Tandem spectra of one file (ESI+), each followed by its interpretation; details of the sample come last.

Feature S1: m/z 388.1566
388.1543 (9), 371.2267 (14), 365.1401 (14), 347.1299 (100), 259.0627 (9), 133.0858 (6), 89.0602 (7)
Unknown. It comes off at 680 s.

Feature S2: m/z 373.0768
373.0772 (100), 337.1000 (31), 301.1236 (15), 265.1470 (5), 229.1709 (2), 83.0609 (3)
No confident match or formula. It comes off at 708 s.

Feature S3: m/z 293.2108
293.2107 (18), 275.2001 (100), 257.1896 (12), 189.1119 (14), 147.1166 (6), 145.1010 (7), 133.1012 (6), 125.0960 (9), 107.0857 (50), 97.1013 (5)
The ion is C18H29O3+. It comes off at 679 s.
Assigned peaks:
- 97.1013 = C7H13+ (loss of C11H16O3)
- 107.0857 = C8H11+ (loss of C10H18O3)
- 125.0960 = C8H13O+ (loss of C10H16O2)
- 133.1012 = C10H13+ (loss of C8H16O3)
- 145.1010 = C11H13+ (loss of C7H16O3)
- 147.1166 = C11H15+ (loss of C7H14O3)
- 257.1896 = C18H25O+ (loss of 2 H2O)
- 275.2001 = C18H27O2+ (loss of H2O)
- 293.2107 = C18H29O3+ precursor

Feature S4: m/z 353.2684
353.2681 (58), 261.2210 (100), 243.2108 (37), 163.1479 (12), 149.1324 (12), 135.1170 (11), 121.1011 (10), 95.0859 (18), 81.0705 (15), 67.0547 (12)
Lipid MG 18:3 (C21H36O4, [M+H]+); chains and positions are not fixed. It comes off at 717 s.
Assigned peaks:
- 67.0547 = C5H7+
- 81.0705 = C6H9+
- 95.0859 = C7H11+
- 121.1011 = C9H13+
- 135.1170 = C10H15+
- 149.1324 = C11H17+
- 163.1479 = C12H19+ (loss of C9H18O4)
- 243.2108 = C18H27+ (loss of C3H10O4)
- 261.2210 = C18H29O+ (loss of C3H8O3)
- 353.2681 = C21H37O4+ precursor

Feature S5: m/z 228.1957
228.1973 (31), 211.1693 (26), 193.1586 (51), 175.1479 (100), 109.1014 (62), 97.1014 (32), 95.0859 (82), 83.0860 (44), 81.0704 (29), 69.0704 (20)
The ion is C13H26NO2+. Class: Fatty Acyls. It comes off at 677 s.
Assigned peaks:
- 69.0704 = C5H9+ (loss of C8H17NO2)
- 81.0704 = C6H9+ (loss of C7H17NO2)
- 83.0860 = C6H11+ (loss of C7H15NO2)
- 95.0859 = C7H11+ (loss of C6H15NO2)
- 97.1014 = C7H13+ (loss of C6H13NO2)
- 109.1014 = C8H13+ (loss of C5H13NO2)
- 175.1479 = C13H19+ (loss of 2 H2O + NH3)
- 193.1586 = C13H21O+ (loss of H2O + NH3)
- 211.1693 = C13H23O2+ (loss of NH3)
- 228.1973 = C13H26NO2+ precursor

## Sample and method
Organism or sample type: Solanum
Instrument: Q Exactive Plus
Preparation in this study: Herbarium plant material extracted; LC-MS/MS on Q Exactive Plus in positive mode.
Material: herbarium plant specimen
Method: positive mode, Q Exactive Plus
Data set: RFA Herbarium Solanum samples 2018
Tags: Solanum, Herbarium
MassIVE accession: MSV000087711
